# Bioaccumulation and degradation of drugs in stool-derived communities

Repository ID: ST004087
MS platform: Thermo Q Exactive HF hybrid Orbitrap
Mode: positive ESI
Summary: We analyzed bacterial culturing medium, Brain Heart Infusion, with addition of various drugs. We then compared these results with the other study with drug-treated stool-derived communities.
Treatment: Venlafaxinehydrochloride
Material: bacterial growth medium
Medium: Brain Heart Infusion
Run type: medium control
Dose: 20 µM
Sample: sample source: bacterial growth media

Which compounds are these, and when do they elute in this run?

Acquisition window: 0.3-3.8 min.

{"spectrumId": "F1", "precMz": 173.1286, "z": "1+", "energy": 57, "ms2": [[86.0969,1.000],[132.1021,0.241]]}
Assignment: The ion is C8H17N2O2+. Class: Carboxylic acids and derivatives. Possibly formed in the source. (p = 0.98). tR 2.33 min.
Assigned peaks: 86.0969 C5H12N+ (loss of C3H5NO2); 132.1021 C6H14NO2+ (loss of C2H3N)

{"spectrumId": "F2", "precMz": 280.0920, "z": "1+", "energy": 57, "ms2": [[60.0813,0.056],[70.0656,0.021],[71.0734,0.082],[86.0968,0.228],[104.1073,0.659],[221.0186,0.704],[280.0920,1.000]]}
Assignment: Putatively Glycero-3-phosphocholine (C8H20NO6P, [M+Na]+): C[N+](C)(C)CCOP(=O)([O-])OCC(O)CO. tR 2.79 min.
Assigned peaks: 60.0813 C3H10N+ protonated trimethylamine; 86.0968 C5H12N+; 104.1073 C5H14NO+ choline; 221.0186 C5H11NaO6P+ (piece *CCOP(=O)([O-])OCC(O)CO); 280.0920 C8H20NNaO6P+ (precursor)

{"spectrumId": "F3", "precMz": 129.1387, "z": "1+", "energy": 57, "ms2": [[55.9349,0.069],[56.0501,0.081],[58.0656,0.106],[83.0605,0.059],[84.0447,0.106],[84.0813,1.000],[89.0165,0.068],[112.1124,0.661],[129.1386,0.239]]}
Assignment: The ion is C7H17N2+. Class: Organonitrogen compounds. (p = 1.00). tR 3.23 min.
Assigned peaks: 56.0501 C3H6N+ (loss of C4H11N); 58.0656 C3H8N+ (loss of C4H9N); 84.0813 C5H10N+ (loss of C2H7N); 112.1124 C7H14N+ (loss of NH3); 129.1386 C7H17N2+ (precursor)
Possible structures for C7H16N2 [M+H]+ (probability): 0.38 3-pyrrolidin-1-ylpropan-1-amine, NCCCN1CCCC1; 0.62 something else

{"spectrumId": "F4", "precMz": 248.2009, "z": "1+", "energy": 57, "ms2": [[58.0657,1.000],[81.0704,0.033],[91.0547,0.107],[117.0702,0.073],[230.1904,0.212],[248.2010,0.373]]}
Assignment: Likely formula C16H25NO ([M+H]+, ion C16H26NO+). (p = 0.99). tR 0.82 min.
Assigned peaks: 58.0657 C3H8N+; 91.0547 C7H7+; 117.0702 C9H9+; 230.1904 C16H24N+ (loss of H2O); 248.2010 C16H26NO+ (precursor)
Possible structures for C16H25NO [M+H]+ (probability): 0.46 1-[2-(dimethylamino)-1-phenylethyl]cyclohexan-1-ol, CN(C)CC(c1ccccc1)C1(O)CCCCC1; 0.54 something else

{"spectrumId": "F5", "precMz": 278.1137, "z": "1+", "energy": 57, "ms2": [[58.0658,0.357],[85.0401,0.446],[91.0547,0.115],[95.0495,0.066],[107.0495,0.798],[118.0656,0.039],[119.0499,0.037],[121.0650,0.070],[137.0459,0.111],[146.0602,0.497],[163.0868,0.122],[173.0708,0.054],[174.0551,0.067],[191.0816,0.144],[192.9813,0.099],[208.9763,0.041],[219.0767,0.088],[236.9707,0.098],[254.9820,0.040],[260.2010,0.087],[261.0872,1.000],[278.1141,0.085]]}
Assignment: Likely formula C13H15N3O4 ([M+H]+, ion C13H16N3O4+). (p = 0.77). tR 1.69 min.
Assigned peaks: 58.0658 C3H8N+; 85.0401 C3H5N2O+; 91.0547 C7H7+; 95.0495 C6H7O+; 107.0495 C7H7O+; 121.0650 C8H9O+; 146.0602 C9H8NO+; 163.0868 C9H11N2O+; 173.0708 C10H9N2O+; 174.0551 C10H8NO2+; 191.0816 C10H11N2O2+ (loss of C3H5NO2); 219.0767 C11H11N2O3+ (loss of C2H5NO); 261.0872 C13H13N2O4+ (loss of NH3); 278.1141 C13H16N3O4+ (precursor)
Possible structures for C13H15N3O4 [M+H]+ (probability): 0.15 NC(=O)CC1NC(=O)C(Cc2ccc(O)cc2)NC1=O (in silico); 0.85 something else

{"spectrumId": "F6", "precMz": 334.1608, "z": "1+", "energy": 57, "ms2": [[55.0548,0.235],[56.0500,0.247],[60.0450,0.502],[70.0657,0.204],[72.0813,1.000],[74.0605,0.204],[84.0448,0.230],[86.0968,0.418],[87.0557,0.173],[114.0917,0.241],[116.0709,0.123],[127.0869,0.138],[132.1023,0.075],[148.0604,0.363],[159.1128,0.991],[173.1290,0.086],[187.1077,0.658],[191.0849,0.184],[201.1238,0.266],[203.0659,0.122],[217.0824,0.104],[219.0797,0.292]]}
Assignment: Likely formula C13H23N3O7 ([M+H]+, ion C13H24N3O7+). (p = 0.99). tR 2.78 min.
Assigned peaks: 55.0548 C4H7+; 56.0500 C3H6N+; 60.0450 C2H6NO+; 70.0657 C4H8N+; 72.0813 C4H10N+; 74.0605 C3H8NO+; 84.0448 C4H6NO+; 86.0968 C5H12N+; 87.0557 C3H7N2O+; 114.0917 C6H12NO+; 116.0709 C5H10NO2+; 127.0869 C6H11N2O+; 132.1023 C6H14NO2+; 148.0604 C5H10NO4+; 159.1128 C7H15N2O2+; 173.1290 C8H17N2O2+; 187.1077 C8H15N2O3+; 201.1238 C9H17N2O3+; 203.0659 C7H11N2O5+; 217.0824 C8H13N2O5+
Possible structures for C13H23N3O7 [M+H]+ (probability): 0.44 Val-Ser-Glu, CC(C)C(N)C(=O)NC(CO)C(=O)NC(CCC(=O)O)C(=O)O; 0.56 something else

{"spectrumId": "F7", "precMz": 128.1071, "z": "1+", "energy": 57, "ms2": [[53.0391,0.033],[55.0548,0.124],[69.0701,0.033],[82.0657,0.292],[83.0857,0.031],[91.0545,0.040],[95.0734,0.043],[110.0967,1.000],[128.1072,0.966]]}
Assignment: Likely formula C7H13NO ([M+H]+, ion C7H14NO+). (p = 0.81). tR 1.75 min.
Assigned peaks: 55.0548 C4H7+ (loss of C3H7NO); 82.0657 C5H8N+ (loss of C2H6O); 110.0967 C7H12N+ (loss of H2O); 128.1072 C7H14NO+ (precursor)
